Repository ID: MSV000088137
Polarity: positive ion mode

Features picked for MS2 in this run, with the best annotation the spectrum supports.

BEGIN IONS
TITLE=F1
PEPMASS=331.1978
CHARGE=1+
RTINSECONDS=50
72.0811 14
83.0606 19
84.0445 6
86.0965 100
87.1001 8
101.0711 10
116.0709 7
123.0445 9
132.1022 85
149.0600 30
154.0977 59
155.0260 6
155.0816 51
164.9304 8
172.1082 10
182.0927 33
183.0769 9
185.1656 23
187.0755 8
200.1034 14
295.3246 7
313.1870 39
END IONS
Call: Ion C14H27N4O5+, likely [M+H]+ of C14H26N4O5; structure open.
Annotated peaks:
- 72.0811 = C4H10N+
- 83.0606 = C4H7N2+
- 84.0445 = C4H6NO+
- 86.0965 = C5H12N+
- 101.0711 = C4H9N2O+
- 116.0709 = C5H10NO2+
- 123.0445 = C7H7O2+
- 132.1022 = C6H14NO2+ loss of C8H13N3O3
- 149.0600 = C9H9O2+ loss of C5H18N4O3
- 154.0977 = C7H12N3O+ loss of C7H15NO4
- 155.0816 = C7H11N2O2+ loss of C7H16N2O3
- 172.1082 = C7H14N3O2+ loss of C7H13NO3
- 182.0927 = C8H12N3O2+ loss of C6H15NO3
- 183.0769 = C8H11N2O3+ loss of C6H16N2O2
- 185.1656 = C10H21N2O+ loss of C4H6N2O4
- 187.0755 = C12H11O2+ loss of C2H16N4O3
- 200.1034 = C8H14N3O3+ loss of C6H13NO2
- 313.1870 = C14H25N4O4+ loss of H2O

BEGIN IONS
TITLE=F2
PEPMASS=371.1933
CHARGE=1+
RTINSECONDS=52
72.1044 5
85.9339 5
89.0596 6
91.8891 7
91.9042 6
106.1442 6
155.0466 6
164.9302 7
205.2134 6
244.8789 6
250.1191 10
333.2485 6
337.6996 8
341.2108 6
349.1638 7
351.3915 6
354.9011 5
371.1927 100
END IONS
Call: Unassigned.

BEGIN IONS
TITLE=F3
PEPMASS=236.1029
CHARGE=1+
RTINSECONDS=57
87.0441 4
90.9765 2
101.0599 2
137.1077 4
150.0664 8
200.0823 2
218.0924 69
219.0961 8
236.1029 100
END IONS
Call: Ion C11H14N3O3+, likely [M+H]+ of C11H13N3O3; structure open.
Candidates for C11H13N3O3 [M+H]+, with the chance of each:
- 4-[(2-oxo-1,3-dihydrobenzimidazol-5-yl)amino]butanoic acid, O=C(O)CCCNc1ccc2[nH]c(=O)[nH]c2c1, p=0.49
- something else, p=0.51
Annotated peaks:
- 87.0441 = C4H7O2+ loss of C7H7N3O
- 137.1077 = C8H13N2+ loss of C3HNO3
- 150.0664 = C7H8N3O+ loss of C4H6O2
- 218.0924 = C11H12N3O2+ loss of H2O
- 236.1029 = precursor

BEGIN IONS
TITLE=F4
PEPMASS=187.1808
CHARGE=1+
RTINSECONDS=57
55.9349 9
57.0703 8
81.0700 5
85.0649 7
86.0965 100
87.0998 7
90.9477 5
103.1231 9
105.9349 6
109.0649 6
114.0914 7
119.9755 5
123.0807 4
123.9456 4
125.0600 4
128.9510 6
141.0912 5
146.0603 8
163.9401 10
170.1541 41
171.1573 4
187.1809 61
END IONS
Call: Ion C10H23N2O+, likely [M+H]+ of C10H22N2O; structure open.
Annotated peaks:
- 57.0703 = C4H9+ loss of C6H14N2O
- 81.0700 = C6H9+ loss of C4H14N2O
- 85.0649 = C5H9O+ loss of C5H14N2
- 86.0965 = C5H12N+ loss of C5H11NO
- 103.1231 = C5H15N2+ loss of C5H8O
- 114.0914 = C6H12NO+ loss of C4H11N
- 170.1541 = C10H20NO+ loss of NH3
- 187.1809 = precursor

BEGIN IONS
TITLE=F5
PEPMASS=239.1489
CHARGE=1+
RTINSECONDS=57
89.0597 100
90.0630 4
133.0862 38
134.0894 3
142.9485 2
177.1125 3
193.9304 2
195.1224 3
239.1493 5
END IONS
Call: Ion formula C10H23O6+; adduct and structure open.
Annotated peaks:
- 89.0597 = C4H9O2+ loss of C6H14O4
- 133.0862 = C6H13O3+ loss of C4H10O3
- 239.1493 = precursor

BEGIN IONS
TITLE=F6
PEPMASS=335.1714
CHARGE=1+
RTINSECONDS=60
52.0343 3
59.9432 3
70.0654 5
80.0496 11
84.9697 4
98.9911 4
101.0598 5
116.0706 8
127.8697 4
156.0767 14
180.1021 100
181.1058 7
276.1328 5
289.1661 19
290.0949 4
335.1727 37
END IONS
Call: Ion C16H23N4O4+, likely [M+H]+ of C16H22N4O4; structure open.
Candidates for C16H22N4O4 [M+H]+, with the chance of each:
- CCC=CC(=O)N1CCCC1C(=O)NC(Cc1cnc[nH]1)C(=O)O (in silico), p=0.11
- something else, p=0.89
Annotated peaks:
- 70.0654 = C4H8N+
- 80.0496 = C5H6N+
- 101.0598 = C5H9O2+
- 116.0706 = C5H10NO2+
- 156.0767 = C6H10N3O2+ loss of C10H13NO2
- 180.1021 = C10H14NO2+ loss of C6H9N3O2
- 289.1661 = C15H21N4O2+ loss of CH2O2
- 335.1727 = precursor

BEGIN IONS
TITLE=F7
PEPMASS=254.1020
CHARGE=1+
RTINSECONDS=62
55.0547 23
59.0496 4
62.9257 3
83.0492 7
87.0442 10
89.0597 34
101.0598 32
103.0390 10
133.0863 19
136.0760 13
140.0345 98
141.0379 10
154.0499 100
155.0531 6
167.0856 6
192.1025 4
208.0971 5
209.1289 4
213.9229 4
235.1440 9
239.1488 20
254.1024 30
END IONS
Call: Ion formula C12H16NO5+; adduct and structure open.
Annotated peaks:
- 55.0547 = C4H7+ loss of C8H9NO5
- 83.0492 = C5H7O+ loss of C7H9NO4
- 87.0442 = C4H7O2+ loss of C8H9NO3
- 89.0597 = C4H9O2+ loss of C8H7NO3
- 101.0598 = C5H9O2+ loss of C7H7NO3
- 103.0390 = C4H7O3+ loss of C8H9NO2
- 133.0863 = C6H13O3+ loss of C6H3NO2
- 136.0760 = C8H10NO+ loss of C4H6O4
- 140.0345 = C6H6NO3+ loss of C6H10O2
- 154.0499 = C7H8NO3+ loss of C5H8O2
- 192.1025 = C11H14NO2+ loss of CH2O3
- 208.0971 = C11H14NO3+ loss of CH2O2
- 254.1024 = precursor

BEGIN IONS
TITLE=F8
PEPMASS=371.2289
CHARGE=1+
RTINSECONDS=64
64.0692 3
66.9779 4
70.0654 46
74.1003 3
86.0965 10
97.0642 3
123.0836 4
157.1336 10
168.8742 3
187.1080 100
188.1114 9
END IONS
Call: Ion C17H31N4O5+, likely [M+H]+ of C17H30N4O5; structure open.
Annotated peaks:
- 70.0654 = C4H8N+
- 86.0965 = C5H12N+
- 157.1336 = C8H17N2O+
- 187.1080 = C8H15N2O3+ loss of C9H16N2O2

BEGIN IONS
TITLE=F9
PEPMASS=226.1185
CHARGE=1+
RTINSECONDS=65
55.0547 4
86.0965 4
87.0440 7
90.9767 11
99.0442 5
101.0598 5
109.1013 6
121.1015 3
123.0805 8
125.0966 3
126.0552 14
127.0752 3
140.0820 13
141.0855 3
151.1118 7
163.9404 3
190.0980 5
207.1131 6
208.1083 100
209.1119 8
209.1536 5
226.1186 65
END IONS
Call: Ion C10H16N3O3+, likely [M+H]+ of C10H15N3O3; structure open.
Candidates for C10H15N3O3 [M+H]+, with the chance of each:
- O=C(O)CCCn1nc2n(c1=O)CCCC2, p=0.07
- 4-[(4-methoxy-6-methylpyrimidin-2-yl)amino]butanoic acid, COc1cc(C)nc(NCCCC(=O)O)n1, p=0.07
- something else, p=0.86
Annotated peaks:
- 87.0440 = C4H7O2+ loss of C6H9N3O
- 99.0442 = C5H7O2+ loss of C5H9N3O
- 101.0598 = C5H9O2+ loss of C5H7N3O
- 109.1013 = C8H13+ loss of C2H3N3O3
- 123.0805 = C8H11O+ loss of C2H5N3O2
- 126.0552 = C6H8NO2+ loss of C4H8N2O
- 140.0820 = C6H10N3O+ loss of C4H6O2
- 190.0980 = C10H12N3O+ loss of 2 H2O
- 208.1083 = C10H14N3O2+ loss of H2O
- 226.1186 = precursor

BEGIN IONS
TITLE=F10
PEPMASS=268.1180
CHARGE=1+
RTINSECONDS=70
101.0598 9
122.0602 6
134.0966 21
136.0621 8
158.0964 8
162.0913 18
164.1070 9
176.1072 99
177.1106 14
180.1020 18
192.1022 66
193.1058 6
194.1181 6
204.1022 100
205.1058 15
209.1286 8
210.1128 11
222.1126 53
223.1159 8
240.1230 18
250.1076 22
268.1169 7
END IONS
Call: Ion formula C13H18NO5+; adduct and structure open.
Annotated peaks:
- 101.0598 = C5H9O2+ loss of C8H9NO3
- 122.0602 = C7H8NO+ loss of C6H10O4
- 134.0966 = C9H12N+ loss of C4H6O5
- 158.0964 = C11H12N+ loss of C2H6O5
- 162.0913 = C10H12NO+ loss of C3H6O4
- 164.1070 = C10H14NO+ loss of C3H4O4
- 176.1072 = C11H14NO+ loss of C2H4O4
- 180.1020 = C10H14NO2+ loss of C3H4O3
- 192.1022 = C11H14NO2+ loss of C2H4O3
- 194.1181 = C11H16NO2+ loss of C2H2O3
- 204.1022 = C12H14NO2+ loss of CH2O2 + H2O
- 210.1128 = C11H16NO3+ loss of C2H2O2
- 222.1126 = C12H16NO3+ loss of CH2O2
- 240.1230 = C12H18NO4+ loss of CO
- 250.1076 = C13H16NO4+ loss of H2O
- 268.1169 = precursor

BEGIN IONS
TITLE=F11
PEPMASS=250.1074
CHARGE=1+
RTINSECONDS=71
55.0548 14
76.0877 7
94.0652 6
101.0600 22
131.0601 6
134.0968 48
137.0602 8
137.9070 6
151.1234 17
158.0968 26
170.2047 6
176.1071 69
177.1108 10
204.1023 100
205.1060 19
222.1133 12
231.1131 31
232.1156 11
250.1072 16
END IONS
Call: Ion formula C13H16NO4+; adduct and structure open.
Annotated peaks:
- 55.0548 = C4H7+ loss of C9H9NO4
- 94.0652 = C6H8N+ loss of C7H8O4
- 101.0600 = C5H9O2+ loss of C8H7NO2
- 134.0968 = C9H12N+ loss of C4H4O4
- 137.0602 = C8H9O2+ loss of C5H7NO2
- 158.0968 = C11H12N+ loss of C2H4O4
- 176.1071 = C11H14NO+ loss of C2H2O3
- 204.1023 = C12H14NO2+ loss of CH2O2
- 222.1133 = C12H16NO3+ loss of CO
- 250.1072 = precursor

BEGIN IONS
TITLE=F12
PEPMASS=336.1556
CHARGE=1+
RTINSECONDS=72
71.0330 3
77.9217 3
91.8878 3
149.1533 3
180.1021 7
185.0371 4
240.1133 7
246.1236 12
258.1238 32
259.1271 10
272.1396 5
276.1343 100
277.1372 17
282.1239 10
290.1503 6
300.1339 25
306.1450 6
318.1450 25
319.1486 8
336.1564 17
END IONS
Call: Ion C16H22N3O5+, likely [M+H]+ of C16H21N3O5; structure open.
Annotated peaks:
- 180.1021 = C10H14NO2+ loss of C6H8N2O3
- 240.1133 = C14H14N3O+ loss of C2H8O4
- 246.1236 = C13H16N3O2+ loss of C3H6O3
- 258.1238 = C14H16N3O2+ loss of C2H6O3
- 272.1396 = C15H18N3O2+ loss of CH2O2 + H2O
- 276.1343 = C14H18N3O3+ loss of C2H4O2
- 282.1239 = C16H16N3O2+ loss of 3 H2O
- 290.1503 = C15H20N3O3+ loss of CH2O2
- 300.1339 = C16H18N3O3+ loss of 2 H2O
- 306.1450 = C15H20N3O4+ loss of CH2O
- 318.1450 = C16H20N3O4+ loss of H2O
- 336.1564 = precursor

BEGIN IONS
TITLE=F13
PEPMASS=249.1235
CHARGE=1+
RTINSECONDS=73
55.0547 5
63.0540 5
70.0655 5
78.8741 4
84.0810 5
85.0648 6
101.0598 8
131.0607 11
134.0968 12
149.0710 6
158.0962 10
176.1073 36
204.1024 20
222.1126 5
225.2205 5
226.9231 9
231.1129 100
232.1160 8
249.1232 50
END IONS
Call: Ion formula C13H17N2O3+; adduct and structure open.
Annotated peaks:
- 55.0547 = C4H7+ loss of C9H10N2O3
- 70.0655 = C4H8N+ loss of C9H9NO3
- 84.0810 = C5H10N+ loss of C8H7NO3
- 85.0648 = C5H9O+ loss of C8H8N2O2
- 101.0598 = C5H9O2+ loss of C8H8N2O
- 131.0607 = C8H7N2+ loss of C5H10O3
- 134.0968 = C9H12N+ loss of C4H5NO3
- 149.0710 = C8H9N2O+ loss of C5H8O2
- 158.0962 = C11H12N+ loss of C2H5NO3
- 176.1073 = C11H14NO+ loss of C2H3NO2
- 204.1024 = C12H14NO2+ loss of CH3NO
- 222.1126 = C12H16NO3+ loss of HCN
- 231.1129 = C13H15N2O2+ loss of H2O
- 249.1232 = precursor

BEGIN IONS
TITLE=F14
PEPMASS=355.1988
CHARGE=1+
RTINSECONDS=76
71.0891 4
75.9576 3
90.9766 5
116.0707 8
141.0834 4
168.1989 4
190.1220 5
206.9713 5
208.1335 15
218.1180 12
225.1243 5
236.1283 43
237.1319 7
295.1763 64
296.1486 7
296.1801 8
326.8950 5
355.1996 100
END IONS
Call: Unknown.

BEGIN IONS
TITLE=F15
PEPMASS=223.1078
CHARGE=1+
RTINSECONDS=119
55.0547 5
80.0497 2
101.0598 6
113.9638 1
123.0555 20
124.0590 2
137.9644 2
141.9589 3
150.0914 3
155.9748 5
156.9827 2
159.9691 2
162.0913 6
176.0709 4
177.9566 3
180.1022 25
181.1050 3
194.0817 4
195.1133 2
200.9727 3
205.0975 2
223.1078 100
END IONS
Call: Ion formula C11H15N2O3+; adduct and structure open.
Annotated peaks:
- 55.0547 = C4H7+ loss of C7H8N2O3
- 80.0497 = C5H6N+ loss of C6H9NO3
- 101.0598 = C5H9O2+ loss of C6H6N2O
- 123.0555 = C6H7N2O+ loss of C5H8O2
- 150.0914 = C9H12NO+ loss of C2H3NO2
- 162.0913 = C10H12NO+ loss of CH3NO2
- 176.0709 = C10H10NO2+ loss of CH5NO
- 180.1022 = C10H14NO2+ loss of HNCO
- 194.0817 = C10H12NO3+ loss of CH3N
- 195.1133 = C10H15N2O2+ loss of CO
- 205.0975 = C11H13N2O2+ loss of H2O
- 223.1078 = precursor

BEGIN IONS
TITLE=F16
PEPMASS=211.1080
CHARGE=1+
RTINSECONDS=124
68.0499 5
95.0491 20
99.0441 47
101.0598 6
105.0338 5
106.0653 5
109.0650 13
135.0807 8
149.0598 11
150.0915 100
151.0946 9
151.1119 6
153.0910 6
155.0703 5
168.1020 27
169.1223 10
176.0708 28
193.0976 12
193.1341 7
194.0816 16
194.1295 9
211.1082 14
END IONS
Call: Ion C10H15N2O3+, likely [M+H]+ of C10H14N2O3; structure open.
Annotated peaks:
- 68.0499 = C4H6N+ loss of C6H9NO3
- 95.0491 = C6H7O+ loss of C4H8N2O2
- 99.0441 = C5H7O2+ loss of C5H8N2O
- 101.0598 = C5H9O2+ loss of C5H6N2O
- 105.0338 = C7H5O+ loss of C3H10N2O2
- 106.0653 = C7H8N+ loss of C3H7NO3
- 109.0650 = C7H9O+ loss of C3H6N2O2
- 135.0807 = C9H11O+ loss of CH4N2O2
- 149.0598 = C9H9O2+ loss of CH6N2O
- 150.0915 = C9H12NO+ loss of CH3NO2
- 153.0910 = C9H13O2+ loss of CH2N2O
- 155.0703 = C8H11O3+ loss of C2H4N2
- 168.1020 = C9H14NO2+ loss of HNCO
- 176.0708 = C10H10NO2+ loss of H2O + NH3
- 193.0976 = C10H13N2O2+ loss of H2O
- 194.0816 = C10H12NO3+ loss of NH3
- 211.1082 = precursor

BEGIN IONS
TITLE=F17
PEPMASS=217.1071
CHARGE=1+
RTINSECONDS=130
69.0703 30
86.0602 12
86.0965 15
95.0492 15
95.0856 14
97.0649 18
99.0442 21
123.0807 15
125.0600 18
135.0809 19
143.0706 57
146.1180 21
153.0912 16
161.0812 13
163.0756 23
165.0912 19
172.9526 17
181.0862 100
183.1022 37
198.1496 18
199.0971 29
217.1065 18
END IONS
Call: Formula only (level 4): ion C10H17O5+; adduct uncertain.
Annotated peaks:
- 69.0703 = C5H9+ loss of C5H8O5
- 95.0492 = C6H7O+ loss of C4H10O4
- 95.0856 = C7H11+ loss of C3H6O5
- 97.0649 = C6H9O+ loss of C4H8O4
- 99.0442 = C5H7O2+ loss of C5H10O3
- 123.0807 = C8H11O+ loss of C2H6O4
- 125.0600 = C7H9O2+ loss of C3H8O3
- 135.0809 = C9H11O+ loss of CH6O4
- 143.0706 = C7H11O3+ loss of C3H6O2
- 153.0912 = C9H13O2+ loss of CH2O2 + H2O
- 161.0812 = C7H13O4+ loss of C3H4O
- 163.0756 = C10H11O2+ loss of 3 H2O
- 181.0862 = C10H13O3+ loss of 2 H2O
- 199.0971 = C10H15O4+ loss of H2O
- 217.1065 = precursor

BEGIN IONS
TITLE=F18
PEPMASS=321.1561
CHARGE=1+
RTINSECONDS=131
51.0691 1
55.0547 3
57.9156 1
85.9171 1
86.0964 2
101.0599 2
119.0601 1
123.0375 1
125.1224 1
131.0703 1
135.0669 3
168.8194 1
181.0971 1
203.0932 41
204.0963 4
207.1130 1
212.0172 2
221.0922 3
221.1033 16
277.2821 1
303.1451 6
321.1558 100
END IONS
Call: Formula only (level 4): C15H20N4O4, [M+H]+.
Annotated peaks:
- 55.0547 = C4H7+
- 101.0599 = C5H9O2+
- 135.0669 = C6H7N4+ loss of C9H14O4
- 203.0932 = C10H11N4O+ loss of C5H10O3
- 221.0922 = C11H13N2O3+ loss of C4H8N2O
- 221.1033 = C10H13N4O2+ loss of C5H8O2
- 303.1451 = C15H19N4O3+ loss of H2O
- 321.1558 = precursor

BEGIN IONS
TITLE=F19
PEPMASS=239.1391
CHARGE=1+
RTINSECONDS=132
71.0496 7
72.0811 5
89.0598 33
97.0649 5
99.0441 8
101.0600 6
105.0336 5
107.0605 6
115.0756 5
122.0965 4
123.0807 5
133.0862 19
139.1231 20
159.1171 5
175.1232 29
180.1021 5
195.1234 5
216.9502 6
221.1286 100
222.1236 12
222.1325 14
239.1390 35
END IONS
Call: Ion formula C12H19N2O3+; adduct and structure open.
Annotated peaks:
- 71.0496 = C4H7O+ loss of C8H12N2O2
- 72.0811 = C4H10N+ loss of C8H9NO3
- 97.0649 = C6H9O+ loss of C6H10N2O2
- 99.0441 = C5H7O2+ loss of C7H12N2O
- 101.0600 = C5H9O2+ loss of C7H10N2O
- 105.0336 = C7H5O+ loss of C5H14N2O2
- 107.0605 = C6H7N2+ loss of C6H12O3
- 115.0756 = C6H11O2+ loss of C6H8N2O
- 122.0965 = C8H12N+ loss of C4H7NO3
- 123.0807 = C8H11O+ loss of C4H8N2O2
- 139.1231 = C8H15N2+ loss of C4H4O3
- 175.1232 = C11H15N2+ loss of CH2O2 + H2O
- 180.1021 = C10H14NO2+ loss of C2H5NO
- 221.1286 = C12H17N2O2+ loss of H2O
- 239.1390 = precursor

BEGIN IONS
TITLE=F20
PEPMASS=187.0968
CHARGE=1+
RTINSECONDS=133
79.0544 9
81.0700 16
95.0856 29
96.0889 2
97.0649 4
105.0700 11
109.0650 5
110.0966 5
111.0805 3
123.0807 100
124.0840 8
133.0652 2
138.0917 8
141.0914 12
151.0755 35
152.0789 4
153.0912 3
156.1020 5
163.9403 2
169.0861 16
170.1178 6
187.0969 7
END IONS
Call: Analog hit: Azelaic acid | O=C(O)CCCCCCCC(=O)O | [M+H]+ | delta -2.0157 | -H2. (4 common, 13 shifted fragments) That gives C9H14O4 ([M+H]+). The formula is firmer than the structure.
Annotated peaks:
- 79.0544 = C6H7+ loss of C3H8O4
- 81.0700 = C6H9+ loss of C3H6O4
- 95.0856 = C7H11+ loss of C2H4O4
- 105.0700 = C8H9+ loss of CH6O4
- 109.0650 = C7H9O+ loss of C2H6O3
- 111.0805 = C7H11O+ loss of C2H4O3
- 123.0807 = C8H11O+ loss of CH2O2 + H2O
- 133.0652 = C9H9O+ loss of 3 H2O
- 141.0914 = C8H13O2+ loss of CH2O2
- 151.0755 = C9H11O2+ loss of 2 H2O
- 169.0861 = C9H13O3+ loss of H2O
- 187.0969 = precursor

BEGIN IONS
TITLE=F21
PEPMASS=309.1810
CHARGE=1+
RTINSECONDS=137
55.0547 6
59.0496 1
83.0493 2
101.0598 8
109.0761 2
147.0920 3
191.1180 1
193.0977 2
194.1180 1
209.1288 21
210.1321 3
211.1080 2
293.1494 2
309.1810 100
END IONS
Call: Ion formula probably C16H25N2O4+.
Annotated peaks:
- 55.0547 = C4H7+
- 83.0493 = C5H7O+
- 101.0598 = C5H9O2+
- 109.0761 = C6H9N2+
- 147.0920 = C9H11N2+ loss of C7H14O4
- 191.1180 = C11H15N2O+ loss of C5H10O3
- 193.0977 = C10H13N2O2+ loss of C6H12O2
- 194.1180 = C11H16NO2+ loss of C5H9NO2
- 209.1288 = C11H17N2O2+ loss of C5H8O2
- 211.1080 = C10H15N2O3+ loss of C6H10O
- 293.1494 = C15H21N2O4+ loss of CH4
- 309.1810 = precursor

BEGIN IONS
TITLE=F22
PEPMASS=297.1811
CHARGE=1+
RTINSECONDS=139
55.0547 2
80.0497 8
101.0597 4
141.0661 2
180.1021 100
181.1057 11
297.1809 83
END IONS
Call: Ion formula probably C15H25N2O4+. Another ion of the same compound would help confirm this.
Annotated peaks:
- 80.0497 = C5H6N+
- 101.0597 = C5H9O2+ loss of C10H16N2O2
- 180.1021 = C10H14NO2+ loss of C5H11NO2
- 297.1809 = precursor

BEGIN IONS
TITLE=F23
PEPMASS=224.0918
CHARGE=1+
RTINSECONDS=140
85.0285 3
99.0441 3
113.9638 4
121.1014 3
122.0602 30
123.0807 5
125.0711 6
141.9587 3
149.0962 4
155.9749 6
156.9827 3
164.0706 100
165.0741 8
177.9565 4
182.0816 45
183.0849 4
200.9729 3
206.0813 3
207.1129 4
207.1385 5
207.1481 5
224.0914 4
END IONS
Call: Ion C11H14NO4+, likely [M+H]+ of C11H13NO4; structure open.
Candidates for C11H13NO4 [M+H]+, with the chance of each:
- 3-(3-acetamido-4-hydroxyphenyl)propanoic acid, CC(=O)Nc1cc(CCC(=O)O)ccc1O, p=0.26
- something else, p=0.74
Annotated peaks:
- 122.0602 = C7H8NO+ loss of C4H6O3
- 123.0807 = C8H11O+ loss of C3H3NO3
- 149.0962 = C10H13O+ loss of CHNO3
- 164.0706 = C9H10NO2+ loss of C2H4O2
- 182.0816 = C9H12NO3+ loss of C2H2O
- 224.0914 = precursor

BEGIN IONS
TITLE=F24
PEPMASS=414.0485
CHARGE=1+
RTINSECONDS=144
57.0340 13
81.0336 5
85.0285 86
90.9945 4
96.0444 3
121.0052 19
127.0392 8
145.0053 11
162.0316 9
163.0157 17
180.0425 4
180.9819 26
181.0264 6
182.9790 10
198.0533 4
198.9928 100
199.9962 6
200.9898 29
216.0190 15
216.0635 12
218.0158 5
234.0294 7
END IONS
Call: Formula C12H19Cl3O8, ion [M+NH4]+. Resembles Sucralose (OCC1OC(OC2(CCl)OC(CCl)C(O)C2O)C(O)C(O)C1Cl) but not peak for peak; possibly an isomer.
Annotated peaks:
- 85.0285 = C4H5O2+
- 121.0052 = C4H6ClO2+
- 127.0392 = C6H7O3+
- 145.0053 = C6H6ClO2+
- 162.0316 = C6H9ClNO2+
- 163.0157 = C6H8ClO3+
- 180.0425 = C6H11ClNO3+
- 180.9819 = C6H7Cl2O2+
- 198.9928 = C6H9Cl2O3+

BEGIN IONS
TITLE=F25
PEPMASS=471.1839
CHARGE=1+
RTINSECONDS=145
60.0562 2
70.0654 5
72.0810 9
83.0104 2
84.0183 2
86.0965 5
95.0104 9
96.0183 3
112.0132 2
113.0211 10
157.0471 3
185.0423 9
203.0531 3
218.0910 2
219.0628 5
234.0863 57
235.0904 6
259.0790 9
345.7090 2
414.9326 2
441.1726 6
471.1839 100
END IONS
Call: Ion C20H32NaO11+, likely [M+Na]+ of C20H32O11; structure open.
Candidates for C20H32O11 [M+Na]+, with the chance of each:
- COc1cc(CCCO)cc(OC)c1OC(CO)COC1OC(CO)C(O)C(O)C1O (in silico), p=0.19
- COc1cc(OC(CO)COC2OC(CO)C(O)C(O)C2O)c(OC)cc1CCCO, p=0.13
- something else, p=0.68
Annotated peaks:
- 83.0104 = C2H4NaO2+
- 95.0104 = C3H4NaO2+
- 113.0211 = C3H6NaO3+
- 157.0471 = C5H10NaO4+
- 185.0423 = C6H10NaO5+
- 203.0531 = C6H12NaO6+
- 219.0628 = C10H12NaO4+
- 234.0863 = C11H15NaO4+•
- 259.0790 = C9H16NaO7+
- 441.1726 = C19H30NaO10+ loss of CH2O
- 471.1839 = precursor
